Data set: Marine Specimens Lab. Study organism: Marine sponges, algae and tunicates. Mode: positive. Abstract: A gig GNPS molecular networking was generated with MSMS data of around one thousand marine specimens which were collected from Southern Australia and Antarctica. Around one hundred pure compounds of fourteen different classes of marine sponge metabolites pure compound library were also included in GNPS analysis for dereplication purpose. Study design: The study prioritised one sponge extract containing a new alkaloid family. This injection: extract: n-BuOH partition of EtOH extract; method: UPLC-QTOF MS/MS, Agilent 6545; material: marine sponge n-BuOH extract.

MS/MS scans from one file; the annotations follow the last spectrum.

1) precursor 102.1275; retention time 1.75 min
51.0210 26
58.0661 100 C3H8N+ (C3H8 lost)
60.0792 20 C3H10N+ (C3H6 lost)
60.9866 14
77.0370 12
2) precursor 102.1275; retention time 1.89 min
58.0648 100 C3H8N+ (C3H8 lost)
63.9991 4
68.0477 11
74.9211 17
75.1002 30
77.0359 10
3) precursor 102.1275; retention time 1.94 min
50.0127 11
51.0209 10
52.0254 13
58.0645 100 C3H8N+ (C3H8 lost)
77.0411 19
4) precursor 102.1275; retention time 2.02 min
51.0225 38
56.0476 12
58.0644 100 C3H8N+ (C3H8 lost)
72.0787 16
5) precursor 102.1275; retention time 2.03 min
51.0224 19
52.0337 14
58.0655 100 C3H8N+ (C3H8 lost)
74.9181 4
6) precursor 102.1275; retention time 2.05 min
51.0241 20
58.0661 100 C3H8N+ (C3H8 lost)
62.9818 13
74.9219 15
7) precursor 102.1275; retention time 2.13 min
51.0224 27
56.9375 7
58.0652 100 C3H8N+ (C3H8 lost)
77.0407 5
8) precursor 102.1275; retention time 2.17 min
51.0201 24
58.0646 100 C3H8N+ (C3H8 lost)
71.9885 12
77.0623 5
9) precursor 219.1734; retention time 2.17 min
53.0384 23 C4H5+ (C11H18O lost)
55.0543 15 C4H7+ (C11H16O lost)
77.0391 27 C6H5+ (C9H18O lost)
79.0545 91 C6H7+ (C9H16O lost)
82.0656 21
91.0543 100 C7H7+ (C8H16O lost)
93.0704 43 C7H9+ (C8H14O lost)
105.0693 82 C8H9+ (C7H14O lost)
106.0726 30
107.0826 54
116.0572 14
117.0698 41 C9H9+ (C6H14O lost)
119.0864 52 C9H11+ (C6H12O lost)
121.1046 16
128.0633 26
129.0679 19
130.0764 44
131.0869 23
132.0586 14
133.1056 15
134.0662 18
134.1070 18
135.1147 15
145.1006 22 C11H13+ (C4H10O lost)
146.1074 24
155.0877 21
161.0945 35 C11H13O+ (C4H10 lost)
175.1094 22
10) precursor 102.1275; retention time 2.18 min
51.0218 27
58.0652 100 C3H8N+ (C3H8 lost)
60.9889 9
74.9202 29
88.9347 5
11) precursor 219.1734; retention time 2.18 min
55.0552 49 C4H7+ (C11H16O lost)
65.0380 25 C5H5+ (C10H18O lost)
67.0551 79 C5H7+ (C10H16O lost)
68.0580 16
77.0400 69 C6H5+ (C9H18O lost)
78.0380 21
79.0561 33
81.0692 22 C6H9+ (C9H14O lost)
91.0538 100 C7H7+ (C8H16O lost)
93.0713 47 C7H9+ (C8H14O lost)
105.0712 63 C8H9+ (C7H14O lost)
106.0765 33
107.0462 20
117.0662 20
119.0851 77 C9H11+ (C6H12O lost)
120.0888 42
121.0980 21
124.0809 22
128.0623 22
129.0680 17
130.0772 19
131.0828 28
133.1048 66
145.1025 17
145.9752 21
155.0841 35
159.1173 20 C12H15+ (C3H8O lost)
161.0934 51
12) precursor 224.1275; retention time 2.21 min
55.0179 7 C3H3O+ (C9H15NO2 lost)
55.0541 100 C4H7+ (C8H11NO3 lost)
56.0511 16
67.0528 10 C5H7+ (C7H11NO3 lost)
79.0544 12 C6H7+ (C6H11NO3 lost)
80.0499 9 C5H6N+ (C7H12O3 lost)
83.0458 11
91.0540 7 C7H7+ (C5H11NO3 lost)
94.0633 15
95.0843 18 C7H11+ (C5H7NO3 lost)
103.0508 7
105.0706 22 C8H9+ (C4H9NO3 lost)
107.0498 26 C7H7O+ (C5H11NO2 lost)
107.0737 20
108.0555 23
109.0634 7 C7H9O+ (C5H9NO2 lost)
121.0873 23
122.0944 22
123.0798 27 C8H11O+ (C4H7NO2 lost)
135.0959 7
136.1137 15
140.1040 7
148.0748 25 C9H10NO+ (C3H8O2 lost)
150.0891 8
164.1020 13
165.1088 7
166.0821 9
182.1128 13
13) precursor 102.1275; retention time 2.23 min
52.0308 34
58.0656 100 C3H8N+ (C3H8 lost)
59.0711 25
62.9861 10
63.9419 5
74.9211 26
14) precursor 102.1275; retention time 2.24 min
51.0232 33
58.0655 100 C3H8N+ (C3H8 lost)
74.9228 4
77.0379 20
15) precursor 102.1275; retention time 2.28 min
51.0218 18
58.0649 100 C3H8N+ (C3H8 lost)
59.0680 36
60.0657 24
60.9877 6
16) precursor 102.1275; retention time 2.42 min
51.0250 22
58.0658 100 C3H8N+ (C3H8 lost)
60.9872 4
73.0021 5
77.0359 32
17) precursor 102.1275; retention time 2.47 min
50.0137 23
51.0250 16
58.0662 100 C3H8N+ (C3H8 lost)
60.9852 51
72.0794 15 C4H10N+ (C2H6 lost)
18) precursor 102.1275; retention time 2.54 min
51.0222 29
58.0650 100 C3H8N+ (C3H8 lost)
59.0645 9
74.9198 18
77.0381 3
19) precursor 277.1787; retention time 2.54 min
53.0401 6
55.0174 79 C3H3O+
55.0541 43 C4H7+
66.0434 6
67.0538 18 C5H7+
69.0695 9 C5H9+
71.0480 7 C4H7O+
77.0375 9 C6H5+
79.0529 29 C6H7+ (C11H18O3 lost)
80.0559 13
81.0692 100 C6H9+ (C11H16O3 lost)
82.0742 10
83.0857 8 C6H11+ (C11H14O3 lost)
91.0525 12
93.0680 23
95.0046 7
95.0871 17
97.0636 7 C6H9O+ (C11H16O2 lost)
104.1068 20
105.0340 6 C7H5O+ (C10H20O2 lost)
105.0684 17 C8H9+ (C9H16O3 lost)
109.0639 10 C7H9O+ (C10H16O2 lost)
110.0677 10
115.0548 7 C9H7+ (C8H18O3 lost)
125.0567 9
137.0567 38
142.0757 12
165.1230 9
20) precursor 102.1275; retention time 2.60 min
51.0226 69
58.0649 100 C3H8N+ (C3H8 lost)
60.0805 6 C3H10N+ (C3H6 lost)
72.0806 9 C4H10N+ (C2H6 lost)

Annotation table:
1 (102.1275): C6H16N+; most likely C6H15N as [M+H]+. No structure assigned. Estimated probability 0.90.
Ranked candidates: 40% Triethylamine, CCN(CC)CC as [M+H]+ | 22% trimethyl(propyl)azanium, CCC[N+](C)(C)C as [M]+ | 5% N,N-dimethylbutylamine, CCCCN(C)C as [M+H]+ | 4% diethyl(dimethyl)azanium, CC[N+](C)(C)CC as [M]+ | 29% not listed
2 (102.1275): C6H16N+; most likely C6H15N as [M+H]+. No structure assigned.
Ranked candidates for C6H15N [M+H]+: 43% Triethylamine, CCN(CC)CC | 9% 1,3-Dimethylbutylamine, CC(C)CC(C)N | 8% Dipropylamine, CCCNCCC | 8% hexylamine, CCCCCCN | 32% not listed
3 (102.1275): C6H16N+; most likely C6H15N as [M+H]+. No structure assigned. Likely class: Organonitrogen compounds. Estimated probability 0.96.
Ranked candidates for C6H15N [M+H]+: 38% Triethylamine, CCN(CC)CC | 10% 1,3-Dimethylbutylamine, CC(C)CC(C)N | 10% Dipropylamine, CCCNCCC | 7% N,N-dimethylbutylamine, CCCCN(C)C | 5% hexylamine, CCCCCCN | 30% not listed
4 (102.1275): C6H16N+; most likely C6H15N as [M+H]+. No structure assigned.
Ranked candidates for C6H15N [M+H]+: 38% Triethylamine, CCN(CC)CC | 10% Dipropylamine, CCCNCCC | 9% hexylamine, CCCCCCN | 8% N,N-dimethylbutylamine, CCCCN(C)C | 35% not listed
5 (102.1275): C6H16N+; most likely C6H15N as [M+H]+. No structure assigned.
Ranked candidates for C6H15N [M+H]+: 38% Triethylamine, CCN(CC)CC | 9% Dipropylamine, CCCNCCC | 9% 1,3-Dimethylbutylamine, CC(C)CC(C)N | 7% N,N-dimethylbutylamine, CCCCN(C)C | 4% hexylamine, CCCCCCN | 33% not listed
6 (102.1275): C6H16N+; most likely C6H15N as [M+H]+. No structure assigned.
Ranked candidates for C6H15N [M+H]+: 38% Triethylamine, CCN(CC)CC | 11% Dipropylamine, CCCNCCC | 10% 1,3-Dimethylbutylamine, CC(C)CC(C)N | 7% N,N-dimethylbutylamine, CCCCN(C)C | 34% not listed
7 (102.1275): C6H16N+; most likely C6H15N as [M+H]+. No structure assigned. Estimated probability 0.95.
Ranked candidates for C6H15N [M+H]+: 38% Triethylamine, CCN(CC)CC | 9% Dipropylamine, CCCNCCC | 9% 1,3-Dimethylbutylamine, CC(C)CC(C)N | 8% N,N-dimethylbutylamine, CCCCN(C)C | 36% not listed
8 (102.1275): C6H16N+; most likely C6H15N as [M+H]+. No structure assigned.
Ranked candidates for C6H15N [M+H]+: 38% Triethylamine, CCN(CC)CC | 10% Dipropylamine, CCCNCCC | 9% 1,3-Dimethylbutylamine, CC(C)CC(C)N | 7% N,N-dimethylbutylamine, CCCCN(C)C | 36% not listed
9 (219.1734): Composition C15H23O+; not identified further.
10 (102.1275): C6H16N+; most likely C6H15N as [M+H]+. No structure assigned.
Ranked candidates for C6H15N [M+H]+: 38% Triethylamine, CCN(CC)CC | 10% 1,3-Dimethylbutylamine, CC(C)CC(C)N | 9% Dipropylamine, CCCNCCC | 8% N,N-dimethylbutylamine, CCCCN(C)C | 35% not listed
11 (219.1734): Composition C15H23O+; not identified further. Estimated probability 1.00.
12 (224.1275): Composition C12H18NO3+; not identified further.
13 (102.1275): C6H16N+; most likely C6H15N as [M+H]+. No structure assigned. Estimated probability 0.98.
Ranked candidates for C6H15N [M+H]+: 43% Triethylamine, CCN(CC)CC | 7% N,N-dimethylbutylamine, CCCCN(C)C | 6% Dipropylamine, CCCNCCC | 6% hexylamine, CCCCCCN | 38% not listed
14 (102.1275): C6H16N+; most likely C6H15N as [M+H]+. No structure assigned. Estimated probability 0.92.
Ranked candidates: 40% Triethylamine, CCN(CC)CC as [M+H]+ | 22% trimethyl(propyl)azanium, CCC[N+](C)(C)C as [M]+ | 5% N,N-dimethylbutylamine, CCCCN(C)C as [M+H]+ | 4% diethyl(dimethyl)azanium, CC[N+](C)(C)CC as [M]+ | 29% not listed
15 (102.1275): C6H16N+; most likely C6H15N as [M+H]+. No structure assigned. Estimated probability 0.94.
Ranked candidates for C6H15N [M+H]+: 30% Triethylamine, CCN(CC)CC | 10% 1,3-Dimethylbutylamine, CC(C)CC(C)N | 8% N,N-dimethylbutylamine, CCCCN(C)C | 6% hexylamine, CCCCCCN | 46% not listed
16 (102.1275): C6H16N+; most likely C6H15N as [M+H]+. No structure assigned.
Ranked candidates for C6H15N [M+H]+: 38% Triethylamine, CCN(CC)CC | 10% Dipropylamine, CCCNCCC | 10% 1,3-Dimethylbutylamine, CC(C)CC(C)N | 8% N,N-dimethylbutylamine, CCCCN(C)C | 5% hexylamine, CCCCCCN | 29% not listed
17 (102.1275): C6H16N+; most likely C6H15N as [M+H]+. No structure assigned. Likely class: Organonitrogen compounds.
Ranked candidates for C6H15N [M+H]+: 38% Triethylamine, CCN(CC)CC | 14% N,N-dimethylbutylamine, CCCCN(C)C | 10% hexylamine, CCCCCCN | 38% not listed
18 (102.1275): C6H16N+; most likely C6H15N as [M+H]+. No structure assigned. Estimated probability 0.95.
Ranked candidates for C6H15N [M+H]+: 38% Triethylamine, CCN(CC)CC | 10% 1,3-Dimethylbutylamine, CC(C)CC(C)N | 9% Dipropylamine, CCCNCCC | 7% N,N-dimethylbutylamine, CCCCN(C)C | 36% not listed
19 (277.1787): Composition C17H25O3+; not identified further. Estimated probability 0.95.
20 (102.1275): C6H16N+; most likely C6H15N as [M+H]+. No structure assigned.
Ranked candidates for C6H15N [M+H]+: 38% Triethylamine, CCN(CC)CC | 10% butan-2-yl-methanidyl-methylazanium, [CH2-][NH+](C)C(C)CC | 6% N,N-dimethylbutylamine, CCCCN(C)C | 5% hexylamine, CCCCCCN | 41% not listed
